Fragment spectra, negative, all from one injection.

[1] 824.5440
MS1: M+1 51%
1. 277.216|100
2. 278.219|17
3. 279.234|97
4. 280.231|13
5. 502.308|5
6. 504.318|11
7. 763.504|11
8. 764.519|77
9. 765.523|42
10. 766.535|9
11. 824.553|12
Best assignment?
phosphatidylcholine; PC 18:2_18:3; C44H78NO8P; [M+HCOO]-. tR 3.8 min. CE 20.
Annotated peaks: 824.553: C45H79NO10P- precursor | 766.535: C43H77NO8P- (C2H2O2 lost) | 764.519: C43H75NO8P- (C2H4O2 lost) | 502.308: C29H45NO4P- | 279.234: C18H31O2- | 277.216: C18H29O2-

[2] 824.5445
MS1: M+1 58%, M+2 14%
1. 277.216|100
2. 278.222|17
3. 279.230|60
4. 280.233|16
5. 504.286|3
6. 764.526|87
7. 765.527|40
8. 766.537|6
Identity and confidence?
Likely formula C44H78NO8P ([M+HCOO]-, ion C45H79NO10P-). tR 3.8 min. CE 20.
Annotated peaks: 766.537: C43H77NO8P- (C2H2O2 lost) | 764.526: C43H75NO8P- (C2H4O2 lost) | 277.216: C18H29O2-

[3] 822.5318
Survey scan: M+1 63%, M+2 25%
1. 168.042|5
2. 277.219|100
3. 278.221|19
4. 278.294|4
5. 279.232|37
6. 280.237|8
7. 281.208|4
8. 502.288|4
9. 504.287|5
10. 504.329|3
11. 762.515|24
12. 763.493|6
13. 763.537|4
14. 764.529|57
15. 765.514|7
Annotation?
Fragments are those of a phosphatidylcholine. Mass fits PC 18:3_18:3, C44H76NO8P, as [M+HCOO]-. tR 3.8 min. CE 20.
Annotated peaks: 763.493: C43H72O9P- (C2H5NO lost) | 504.287: C28H43NO5P- | 279.232: C18H31O2- | 277.219: C18H29O2- | 168.042: C4H11NO4P-

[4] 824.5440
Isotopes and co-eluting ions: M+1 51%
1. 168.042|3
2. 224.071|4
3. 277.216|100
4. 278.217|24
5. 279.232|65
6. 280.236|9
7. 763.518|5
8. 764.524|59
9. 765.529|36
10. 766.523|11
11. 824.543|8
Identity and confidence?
[M+HCOO]- of PC 18:2_18:3, C44H78NO8P (rule-based lipid annotation). tR 3.8 min. CE 20.
Annotated peaks: 824.543: C45H79NO10P- precursor | 764.524: C43H75NO8P- (C2H4O2 lost) | 279.232: C18H31O2- | 277.216: C18H29O2-

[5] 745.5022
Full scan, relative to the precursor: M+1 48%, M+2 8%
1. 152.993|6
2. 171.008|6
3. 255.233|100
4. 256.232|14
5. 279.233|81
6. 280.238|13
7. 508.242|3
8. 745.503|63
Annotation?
Likely formula C40H75O10P ([M-H]-, ion C40H74O10P-). Class: Glycerophospholipids. tR 3.8 min. CE 20.
Annotated peaks: 745.503: C40H74O10P- precursor | 279.233: C18H31O2- | 255.233: C16H31O2-

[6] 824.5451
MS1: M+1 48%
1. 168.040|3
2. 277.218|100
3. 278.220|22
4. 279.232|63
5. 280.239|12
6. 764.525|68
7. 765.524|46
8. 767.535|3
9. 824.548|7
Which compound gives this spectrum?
Fragments are those of a phosphatidylcholine. Mass fits PC 18:2_18:3, C44H78NO8P, as [M+HCOO]-. tR 3.8 min. CE 20.
Annotated peaks: 824.548: C45H79NO10P- precursor | 764.525: C43H75NO8P- (C2H4O2 lost) | 279.232: C18H31O2- | 277.218: C18H29O2-

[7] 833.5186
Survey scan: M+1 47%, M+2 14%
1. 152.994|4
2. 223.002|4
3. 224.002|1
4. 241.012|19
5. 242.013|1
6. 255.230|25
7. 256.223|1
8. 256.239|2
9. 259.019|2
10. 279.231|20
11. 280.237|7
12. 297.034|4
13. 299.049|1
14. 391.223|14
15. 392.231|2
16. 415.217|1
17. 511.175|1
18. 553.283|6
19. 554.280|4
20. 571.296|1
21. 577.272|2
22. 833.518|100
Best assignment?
Level 3: PI 16:0_18:2 | C43H79O13P | [M-H]-. tR 3.7 min. CE 20.
Annotated peaks: 833.518: C43H78O13P- precursor | 391.223: C19H36O6P- | 279.231: C18H31O2- | 241.012: C6H10O8P-

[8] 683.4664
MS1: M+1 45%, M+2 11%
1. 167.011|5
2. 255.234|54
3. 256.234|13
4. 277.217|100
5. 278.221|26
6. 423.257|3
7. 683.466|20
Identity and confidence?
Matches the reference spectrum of *OCC(COP(=O)(O)OC)O* with * = 2 chains, 34:3 in total: C38H69O8P, ion [M-H]-. tR 3.8 min. CE 20.
Annotated peaks: 683.466: C38H68O8P- precursor | 277.217: C18H29O2- | 255.234: C16H31O2- | 167.011: C4H8O5P-

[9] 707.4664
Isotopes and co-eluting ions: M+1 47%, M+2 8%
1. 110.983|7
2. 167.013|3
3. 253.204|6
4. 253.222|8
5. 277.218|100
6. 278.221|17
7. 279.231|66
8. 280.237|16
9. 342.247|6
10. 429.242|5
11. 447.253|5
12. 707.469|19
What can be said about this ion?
Likely formula C40H69O8P ([M-H]-, ion C40H68O8P-). Class: Glycerophospholipids. tR 3.7 min. CE 20.
Annotated peaks: 707.469: C40H68O8P- precursor | 447.253: C22H40O7P- | 429.242: C22H38O6P- | 279.231: C18H31O2- | 277.218: C18H29O2-
Ranked candidates for C40H69O8P [M-H]-: 0.16 CCCCCC=CCC=CCC=CCCCCC(=O)OCC(COP(=O)(O)OC)OC(=O)CCCCCCCC=CCC=CCCCCC (in silico) | 0.84 not listed

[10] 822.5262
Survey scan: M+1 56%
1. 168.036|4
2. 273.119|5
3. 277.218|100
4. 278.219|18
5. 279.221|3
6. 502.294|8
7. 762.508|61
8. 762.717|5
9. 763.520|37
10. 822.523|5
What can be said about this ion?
Head-group and chain ions give phosphatidylcholine: PC 18:3_18:3, C44H76NO8P, [M+HCOO]-. tR 3.7 min. CE 20.
Annotated peaks: 822.523: C45H77NO10P- precursor | 762.508: C43H73NO8P- (C2H4O2 lost) | 502.294: C25H45NO7P- | 277.218: C18H29O2-

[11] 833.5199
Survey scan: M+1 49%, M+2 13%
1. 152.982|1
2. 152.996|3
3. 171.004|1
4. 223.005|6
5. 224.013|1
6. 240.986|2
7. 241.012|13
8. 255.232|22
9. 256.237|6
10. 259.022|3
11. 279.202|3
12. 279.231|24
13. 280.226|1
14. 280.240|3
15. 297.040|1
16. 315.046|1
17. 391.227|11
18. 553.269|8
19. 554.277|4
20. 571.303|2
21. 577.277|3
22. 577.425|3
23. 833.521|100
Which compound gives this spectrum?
PI 16:0_18:2, C43H79O13P, [M-H]-; phosphatidylinositol by its class-specific fragments. tR 3.7 min. CE 20.
Annotated peaks: 833.521: C43H78O13P- precursor | 577.425: C31H62O7P- | 577.277: C27H46O11P- | 571.303: C29H48O9P- | 279.231: C18H31O2- | 259.022: C6H12O9P- | 255.232: C16H31O2- | 241.012: C6H10O8P- | 152.996: C3H6O5P-

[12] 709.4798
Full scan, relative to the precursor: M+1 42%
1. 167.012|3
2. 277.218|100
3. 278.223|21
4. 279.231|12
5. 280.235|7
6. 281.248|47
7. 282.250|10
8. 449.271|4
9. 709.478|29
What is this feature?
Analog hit: PE 36:4 | [M-H]- | delta -29.0265 | -CH3N. Likely C40H71O8P, observed as [M-H]-. tR 3.8 min. CE 20.
Annotated peaks: 709.478: C40H70O8P- precursor | 281.248: C18H33O2- | 279.231: C18H31O2- | 277.218: C18H29O2- | 167.012: C4H8O5P-

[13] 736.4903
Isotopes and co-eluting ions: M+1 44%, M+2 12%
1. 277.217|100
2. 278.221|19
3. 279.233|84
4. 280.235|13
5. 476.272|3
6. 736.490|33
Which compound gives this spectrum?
phosphatidylethanolamine; PE 18:2_18:3; C41H72NO8P; [M-H]-. tR 3.8 min. CE 20.
Annotated peaks: 736.490: C41H71NO8P- precursor | 279.233: C18H31O2- | 277.217: C18H29O2-

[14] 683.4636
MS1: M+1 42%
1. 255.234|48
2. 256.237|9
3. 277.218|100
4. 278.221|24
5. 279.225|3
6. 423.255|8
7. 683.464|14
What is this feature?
Lipid *OCC(COP(=O)(O)OC)O* with * = 2 chains, 34:3 in total (C38H69O8P, [M-H]-), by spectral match. tR 3.8 min. CE 20.
Annotated peaks: 683.464: C38H68O8P- precursor | 277.218: C18H29O2- | 255.234: C16H31O2-

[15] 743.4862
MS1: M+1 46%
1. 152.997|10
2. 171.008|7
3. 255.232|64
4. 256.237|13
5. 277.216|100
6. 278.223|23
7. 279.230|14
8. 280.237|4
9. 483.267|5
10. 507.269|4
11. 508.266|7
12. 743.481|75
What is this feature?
Lipid: PG 16:0_18:3 (C40H73O10P, [M-H]-). tR 3.7 min. CE 20.
Annotated peaks: 743.481: C40H72O10P- precursor | 277.216: C18H29O2- | 255.232: C16H31O2- | 152.997: C3H6O5P-

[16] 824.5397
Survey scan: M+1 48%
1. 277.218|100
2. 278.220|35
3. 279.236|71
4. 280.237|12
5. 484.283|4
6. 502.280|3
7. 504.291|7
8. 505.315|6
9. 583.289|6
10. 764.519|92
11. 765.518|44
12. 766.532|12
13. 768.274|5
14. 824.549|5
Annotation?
Likely formula C44H78NO8P ([M+HCOO]-, ion C45H79NO10P-). Class: Glycerophospholipids. tR 3.8 min. CE 20.
Annotated peaks: 824.549: C45H79NO10P- precursor | 764.519: C43H75NO8P- (C2H4O2 lost) | 277.218: C18H29O2-

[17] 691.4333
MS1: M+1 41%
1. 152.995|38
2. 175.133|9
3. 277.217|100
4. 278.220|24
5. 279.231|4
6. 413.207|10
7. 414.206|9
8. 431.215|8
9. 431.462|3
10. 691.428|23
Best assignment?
Level 3: PA 18:3_18:3 | C39H65O8P | [M-H]-. tR 3.7 min. CE 20.
Annotated peaks: 691.428: C39H64O8P- precursor | 413.207: C21H34O6P- | 279.231: C18H31O2- | 277.217: C18H29O2- | 175.133: C9H19O3- | 152.995: C3H6O5P-

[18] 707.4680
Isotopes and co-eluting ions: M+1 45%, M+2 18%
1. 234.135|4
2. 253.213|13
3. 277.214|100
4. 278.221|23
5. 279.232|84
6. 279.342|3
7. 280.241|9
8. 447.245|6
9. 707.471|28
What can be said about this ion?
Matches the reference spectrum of *OCC(COP(=O)(O)OC)O* with * = 2 chains, 36:5 in total: C40H69O8P, ion [M-H]-. tR 3.7 min. CE 20.
Annotated peaks: 707.471: C40H68O8P- precursor | 279.232: C18H31O2-

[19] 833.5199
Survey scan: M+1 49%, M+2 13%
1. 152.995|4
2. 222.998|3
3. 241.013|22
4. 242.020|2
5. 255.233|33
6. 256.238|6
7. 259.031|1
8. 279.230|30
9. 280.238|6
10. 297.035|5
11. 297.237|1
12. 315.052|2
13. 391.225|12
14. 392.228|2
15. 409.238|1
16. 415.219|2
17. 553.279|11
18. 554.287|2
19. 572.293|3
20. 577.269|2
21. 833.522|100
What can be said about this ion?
Lipid: PI 16:0_18:2 (C43H79O13P, [M-H]-). tR 3.7 min. CE 20.
Annotated peaks: 833.522: C43H78O13P- precursor | 553.279: C25H46O11P- | 315.052: C16H11O7- | 255.233: C16H31O2- | 152.995: C3H6O5P-

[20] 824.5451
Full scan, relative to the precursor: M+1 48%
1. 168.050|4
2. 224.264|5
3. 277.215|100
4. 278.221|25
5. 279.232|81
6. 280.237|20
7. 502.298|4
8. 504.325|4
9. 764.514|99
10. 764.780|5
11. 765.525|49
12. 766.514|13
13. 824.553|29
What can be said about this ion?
Likely formula C44H78NO8P ([M+HCOO]-, ion C45H79NO10P-). Class: Glycerophospholipids. tR 3.8 min. CE 20.
Annotated peaks: 824.553: C45H79NO10P- precursor | 504.325: C29H47NO4P- | 279.232: C18H31O2- | 277.215: C18H29O2-

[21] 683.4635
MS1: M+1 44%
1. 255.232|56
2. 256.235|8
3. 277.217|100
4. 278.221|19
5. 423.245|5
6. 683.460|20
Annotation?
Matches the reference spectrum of *OCC(COP(=O)(O)OC)O* with * = 2 chains, 34:3 in total: C38H69O8P, ion [M-H]-. Sum composition; the individual chains are not resolved. tR 3.8 min. CE 20.
Annotated peaks: 683.460: C38H68O8P- precursor | 277.217: C18H29O2- | 255.232: C16H31O2-

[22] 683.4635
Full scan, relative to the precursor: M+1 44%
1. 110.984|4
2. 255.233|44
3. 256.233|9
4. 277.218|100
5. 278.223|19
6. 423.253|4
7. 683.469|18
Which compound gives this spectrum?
*OCC(COP(=O)(O)OC)O* with * = 2 chains, 34:3 in total, C38H69O8P, [M-H]- (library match). tR 3.8 min. CE 20.
Annotated peaks: 683.469: C38H68O8P- precursor | 277.218: C18H29O2- | 255.233: C16H31O2-

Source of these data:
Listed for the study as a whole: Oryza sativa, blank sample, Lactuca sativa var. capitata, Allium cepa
Instrument: Waters Xevo G2 Q-Tof
This injection: tissue: leaf, stem; organism: Eutrema japonicum
Title: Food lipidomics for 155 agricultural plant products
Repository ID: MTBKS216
